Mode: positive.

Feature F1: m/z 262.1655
262.1648(41)[precursor]  245.1307(14)  166.0869(100)[C9H12NO2+ (C3H12O3 lost)]  158.0607(21)  140.0710(8)[C7H10NO2+]  138.0918(58)[C8H12NO+]  130.0506(14)[C5H8NO3+]  120.0815(15)[C8H10N+]  111.0444(7)[C6H7O2+]  110.0971(23)[C7H12N+]  107.0495(7)[C7H7O+]  106.0506(28)[C3H8NO3+]  105.0707(10)[C8H9+]  98.0609(24)[C5H8NO+]  96.0816(11)[C6H10N+]  85.0291(7)[C4H5O2+]  84.0453(10)[C4H6NO+]  60.0452(6)[C2H6NO+]
-> Ion C12H24NO5+, likely [M+H]+ of C12H23NO5; structure open. RT = 465 s

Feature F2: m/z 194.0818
194.0816(50)[precursor]  177.1044(8)  177.0538(9)  176.0710(16)[C10H10NO2+ (H2O lost)]  166.0871(9)[C9H12NO2+ (CO lost)]  153.0556(11)[C8H9O3+ (C2H3N lost)]  149.0962(10)  148.0761(10)[C9H10NO+ (CH2O2 lost)]  135.0806(11)[C9H11O+ (CHNO2 lost)]  135.0447(29)[C8H7O2+ (C2H5NO lost)]  134.0606(16)[C8H8NO+ (C2H4O2 lost)]  107.0498(100)[C7H7O+ (C3H5NO2 lost)]  98.0608(27)[C5H8NO+ (C5H4O2 lost)]  93.0708(11)[C7H9+]  91.0549(12)[C7H7+]  89.0605(26)[C4H9O2+]  88.1129(26)  69.0344(9)[C4H5O+]
-> Composition C10H12NO3+; not identified further. RT = 460 s

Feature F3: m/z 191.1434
191.1430(64)[precursor]  173.1332(29)[C13H17+ (H2O lost)]  164.0709(33)  163.1124(23)[C11H15O+ (C2H4 lost)]  146.0605(37)  145.1016(30)[C11H13+ (C2H6O lost)]  133.1017(29)[C10H13+ (C3H6O lost)]  133.0654(86)[C9H9O+ (C4H10 lost)]  131.0861(60)[C10H11+ (C3H8O lost)]  119.0861(99)[C9H11+ (C4H8O lost)]  107.0862(27)[C8H11+ (C5H8O lost)]  107.0498(25)[C7H7O+ (C6H12 lost)]  105.0705(100)[C8H9+ (C5H10O lost)]  93.0706(33)[C7H9+ (C6H10O lost)]  91.0549(67)[C7H7+]  79.0550(21)[C6H7+]  67.0552(19)[C5H7+]  58.0660(21)
-> Composition C13H19O+; not identified further. RT = 484 s

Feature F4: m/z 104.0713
104.0714(17)[precursor]  95.0499(9)  88.0481(9)  87.0448(100)[C4H7O2+ (NH3 lost)]  86.0609(36)[C4H8NO+ (H2O lost)]  79.0550(38)  74.0608(2)  69.0344(24)[C4H5O+ (H2O + NH3 lost)]  68.0503(6)[C4H6N+ (2 H2O lost)]  60.0817(24)[C3H10N+ (CO2 lost)]  58.0660(35)[C3H8N+ (CH2O2 lost)]  56.0505(2)  53.0395(8)
-> Ion C4H10NO2+, likely [M+H]+ of C4H9NO2; structure open. RT = 457 s.
Possible structures for C4H9NO2 [M+H]+ (probability): 13% gamma-Aminobutyric acid, NCCCC(=O)O; 87% not listed

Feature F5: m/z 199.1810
199.1812(41)[precursor]  182.0826(8)  181.0980(10)  170.0841(5)  163.0873(15)  154.0866(5)  146.9620(9)  135.0921(9)  128.9514(6)  121.1018(4)[C9H13+ (C2H10N2O lost)]  121.0765(11)  109.0768(5)[C6H9N2+ (C5H14O lost)]  100.0765(30)[C5H10NO+ (C6H13N lost)]  93.0705(4)  83.0863(7)[C6H11+]  81.0707(4)[C6H9+]  74.0973(100)[C4H12N+]  72.0453(8)[C3H6NO+]
-> Ion C11H23N2O+, likely [M+H]+ of C11H22N2O; structure open. Likely class: Organic carbonic acids and derivatives. RT = 453 s.
Possible structures for C11H22N2O [M+H]+ (probability): 16% 3-cyclohexyl-1,1-diethylurea, CCN(CC)C(=O)NC1CCCCC1; 5% 3-(cyclopentylmethyl)-1,1-diethylurea, CCN(CC)C(=O)NCC1CCCC1; 79% not listed

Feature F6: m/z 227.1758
227.1763(75)[precursor]  209.1670(24)[C12H21N2O+ (H2O lost)]  209.1182(11)  191.1064(19)  181.0502(11)  155.0708(12)  145.1019(11)[C11H13+ (CH10N2O2 lost)]  126.0556(36)[C6H8NO2+]  125.0967(10)[C8H13O+]  121.0654(10)[C8H9O+]  111.0448(15)[C6H7O2+]  108.0452(19)[C6H6NO+]  107.0862(11)[C8H11+]  100.1128(100)[C6H14N+]  96.0452(10)[C5H6NO+]  83.0864(10)[C6H11+]  81.0707(10)[C6H9+]  79.0549(10)[C6H7+]
-> Best ion formula, uncertain: C12H23N2O2+. RT = 482 s

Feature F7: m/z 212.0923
212.0923(100)[precursor]  195.1166(32)  194.0825(60)[C10H12NO3+ (H2O lost)]  185.0718(60)  177.1050(38)  177.0895(46)  166.0862(35)[C9H12NO2+ (CH2O2 lost)]  152.0709(30)[C8H10NO2+ (C2H4O2 lost)]  148.0760(36)[C9H10NO+ (CH2O2 + H2O lost)]  138.0916(31)[C8H12NO+ (C2H2O3 lost)]  111.0447(48)[C6H7O2+]  98.0608(96)[C5H8NO+]  95.0863(34)[C7H11+]  93.0707(41)[C7H9+]  91.0550(74)[C7H7+]  88.0764(78)[C4H10NO+]  81.0344(33)[C5H5O+]  70.0661(61)[C4H8N+]
-> Composition C10H14NO4+; not identified further. RT = 461 s

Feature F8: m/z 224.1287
224.1287(100)[precursor]  207.1135(16)  206.0818(23)  189.0554(11)  180.0424(9)  179.1189(25)  179.0704(10)[C10H11O3+ (C2H7N lost)]  165.0552(37)[C9H9O3+ (C3H9N lost)]  161.1077(11)  145.0654(25)[C10H9O+ (C2H9NO2 lost)]  136.1001(16)  121.0655(24)[C8H9O+]  117.0707(17)[C9H9+]  93.0706(52)[C7H9+]  91.0550(58)[C7H7+]  81.0343(12)[C5H5O+]  79.0550(19)[C6H7+]  58.0661(11)[C3H8N+]
-> Composition C12H18NO3+; not identified further. Possibly formed in the source. RT = 477 s

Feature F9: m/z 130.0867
130.0869(46)[precursor]  113.0604(2)  112.0764(4)  103.0550(22)  95.0499(4)[C6H7O+ (H2O + NH3 lost)]  91.0551(3)  85.0849(8)  85.0656(2)  84.0816(100)[C5H10N+ (CH2O2 lost)]  84.0452(3)  83.0500(3)  74.0972(4)[C4H12N+ (C2O2 lost)]  70.0659(4)  67.0552(3)  57.0708(4)
-> Composition C6H12NO2+; not identified further. RT = 440 s

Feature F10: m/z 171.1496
171.1497(100)[precursor]  161.0602(21)  154.1230(7)[C9H16NO+ (NH3 lost)]  154.0862(8)  153.0653(9)  148.9775(10)  126.0920(7)[C7H12NO+ (C2H7N lost)]  126.0556(51)  115.0551(9)  113.0967(22)[C7H13O+ (C2H6N2 lost)]  112.1128(14)[C7H14N+ (C2H5NO lost)]  111.0561(8)  98.0609(9)[C5H8NO+ (C4H11N lost)]  89.0717(85)[C3H9N2O+ (C6H10 lost)]  83.0863(23)[C6H11+ (C3H8N2O lost)]  72.0453(69)[C3H6NO+ (C6H13N lost)]  71.0500(8)[C4H7O+]  55.0552(8)[C4H7+]
-> Ion C9H19N2O+, likely [M+H]+ of C9H18N2O; structure open. RT = 446 s.
Possible structures for C9H18N2O [M+H]+ (probability): 19% 3-Cyclohexyl-1,1-dimethylurea, CN(C)C(=O)NC1CCCCC1; 81% not listed

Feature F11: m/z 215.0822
215.0830(100)[precursor]  198.1507(9)  197.0942(9)  197.0727(10)[C12H9N2O+ (H2O lost)]  188.0720(18)[C11H10NO2+ (HCN lost)]  187.0875(10)[C11H11N2O+ (CO lost)]  186.0802(10)[C11H10N2O+•]  179.0830(11)  169.0771(8)[C11H9N2+ (CH2O2 lost)]  138.0554(13)[C7H8NO2+ (C5H3N lost)]  137.0716(29)  125.0717(9)  98.9849(12)  81.0344(46)[C5H5O+]  80.0502(26)[C5H6N+]  74.0973(11)  72.0815(12)  70.0660(10)
-> Composition C12H11N2O2+; not identified further. RT = 457 s

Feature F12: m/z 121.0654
121.0656(100)[precursor]  105.0707(23)  104.0586(3)  103.0549(21)[C8H7+ (H2O lost)]  95.0500(13)[C6H7O+ (C2H2 lost)]  94.0737(9)  94.0659(31)  94.0423(5)  93.0706(70)[C7H9+ (CO lost)]  93.0456(11)  92.0584(5)  91.0550(44)[C7H7+ (CH2O lost)]  81.0344(3)[C5H5O+ (C3H4 lost)]  80.0502(8)  79.0551(27)[C6H7+ (C2H2O lost)]  67.0550(9)[C5H7+ (C3H2O lost)]  65.0395(5)[C5H5+ (C3H4O lost)]  53.0394(6)[C4H5+ (C4H4O lost)]
-> Composition C8H9O+; not identified further. RT = 459 s

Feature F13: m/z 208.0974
208.0975(53)[precursor]  181.0863(19)[C10H13O3+ (HCN lost)]  177.0553(51)[C10H9O3+ (CH5N lost)]  149.0966(25)[C10H13O+ (CHNO2 lost)]  149.0604(100)[C9H9O2+ (C2H5NO lost)]  148.0761(20)[C9H10NO+ (C2H4O2 lost)]  135.0812(20)[C9H11O+ (C2H3NO2 lost)]  131.0498(23)[C9H7O+ (C2H7NO2 lost)]  121.0654(62)[C8H9O+ (C3H5NO2 lost)]  109.0654(20)[C7H9O+ (C4H5NO2 lost)]  107.0863(28)[C8H11+]  107.0499(51)[C7H7O+]  106.0658(21)[C7H8N+]  106.0420(31)[C7H6O+•]  93.0706(31)[C7H9+]  91.0550(27)[C7H7+]  84.9606(24)  60.0454(31)[C2H6NO+]
-> Composition C11H14NO3+; not identified further. RT = 441 s

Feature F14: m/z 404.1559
404.1583(13)[precursor]  369.1191(17)[C17H21O9+ (H2O + NH3 lost)]  227.0818(10)  225.0752(33)  207.0659(54)[C11H11O4+]  189.0553(45)[C11H9O3+]  179.0710(84)[C10H11O3+]  161.0595(15)  145.0653(69)[C10H9O+]  117.0704(23)[C9H9+]  109.0290(33)[C6H5O2+]  107.0498(80)[C7H7O+]  99.0448(11)[C5H7O2+]  97.0293(22)[C5H5O2+]  91.0550(100)[C7H7+]  85.0292(26)[C4H5O2+]  81.0341(10)[C5H5O+]  69.0342(10)[C4H5O+]
-> Ion C17H26NO10+, likely [M+NH4]+ of C17H22O10; structure open. RT = 471 s

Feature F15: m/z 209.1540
209.1534(100)[precursor]  192.1014(52)  191.1433(43)[C13H19O+ (H2O lost)]  191.1061(47)  163.1119(39)[C11H15O+ (C2H6O lost)]  153.0913(35)[C9H13O2+ (C4H8 lost)]  151.1121(34)[C10H15O+ (C3H6O lost)]  149.0968(51)[C10H13O+ (C3H8O lost)]  149.0604(32)  136.0760(42)  125.0967(41)[C8H13O+ (C5H8O lost)]  121.1018(37)[C9H13+ (C4H8O2 lost)]  109.0654(43)[C7H9O+]  107.0861(47)[C8H11+]  95.0863(34)[C7H11+]  95.0498(66)[C6H7O+]  93.0707(53)[C7H9+]  81.0706(38)[C6H9+]
-> Ion C13H21O2+, likely [M+H]+ of C13H20O2; structure open. RT = 483 s

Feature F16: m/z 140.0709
140.0710(100)[precursor]  123.0920(17)  123.0826(10)  123.0559(28)  122.0606(51)[C7H8NO+ (H2O lost)]  116.9727(19)  112.0765(15)[C6H10NO+ (CO lost)]  112.0402(10)[C5H6NO2+ (C2H4 lost)]  98.9848(20)  97.0656(19)[C6H9O+ (HNCO lost)]  96.0450(10)[C5H6NO+ (C2H4O lost)]  95.0863(34)  95.0611(15)  95.0499(30)[C6H7O+ (CH3NO lost)]  94.0659(25)[C6H8N+ (CH2O2 lost)]  81.0707(22)[C6H9+ (CHNO2 lost)]  81.0342(15)[C5H5O+ (C2H5NO lost)]  67.0551(20)[C5H7+ (C2H3NO2 lost)]
-> Composition C7H10NO2+; not identified further. RT = 482 s

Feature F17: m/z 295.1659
160.0761(11)[C10H10NO+]  159.0683(79)[C10H9NO+•]  158.0605(13)[C10H8NO+]  137.0601(100)[C8H9O2+]  136.0760(2)  130.0655(5)[C9H8N+]
-> Best ion formula, uncertain: C15H23N2O4+. RT = 476 s

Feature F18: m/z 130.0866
130.0868(50)[precursor]  113.0603(2)  112.0763(3)  103.0549(29)  95.0498(4)[C6H7O+ (H2O + NH3 lost)]  91.0550(6)  86.0609(2)  85.0848(9)  85.0655(3)  84.0815(100)[C5H10N+ (CH2O2 lost)]  84.0453(3)  83.0499(3)  74.0972(4)[C4H12N+ (C2O2 lost)]  70.0660(3)  67.0552(4)[C5H7+ (CH5NO2 lost)]  57.0708(3)  56.0504(2)
-> Ion C6H12NO2+, likely [M+H]+ of C6H11NO2; structure open. RT = 486 s

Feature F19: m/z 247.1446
247.1447(99)[precursor]  230.1373(24)  230.0823(6)  230.0457(7)  229.1343(100)[C14H17N2O+ (H2O lost)]  214.1107(17)[C13H14N2O+•]  202.1428(6)  201.1392(19)[C13H17N2+ (CH2O2 lost)]  186.1156(14)[C12H14N2+•]  137.0603(8)[C8H9O2+]  127.0395(15)  123.0559(8)[C6H7N2O+]  109.0291(11)[C6H5O2+]  97.0294(8)[C5H5O2+]  91.0548(6)[C7H7+]  85.0292(9)[C4H5O2+]  81.0343(10)[C5H5O+]  69.0343(5)[C4H5O+]
-> Composition C14H19N2O2+; not identified further. RT = 469 s

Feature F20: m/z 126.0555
126.0555(100)[precursor]  109.0765(1)  109.0484(6)  109.0291(2)[C6H5O2+ (NH3 lost)]  108.0451(47)[C6H6NO+ (H2O lost)]  98.0608(1)  85.0292(1)  84.9604(1)  81.0342(5)[C5H5O+ (CH3NO lost)]  80.0503(7)[C5H6N+ (CH2O2 lost)]  70.0659(1)  69.0342(1)  53.0394(1)
-> Composition C6H8NO2+; not identified further. Likely class: Phenols. RT = 461 s

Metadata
Organism or sample type: Cyrtopodium glutiniferum
Mass spectrometer: Q Exactive Plus
Preparation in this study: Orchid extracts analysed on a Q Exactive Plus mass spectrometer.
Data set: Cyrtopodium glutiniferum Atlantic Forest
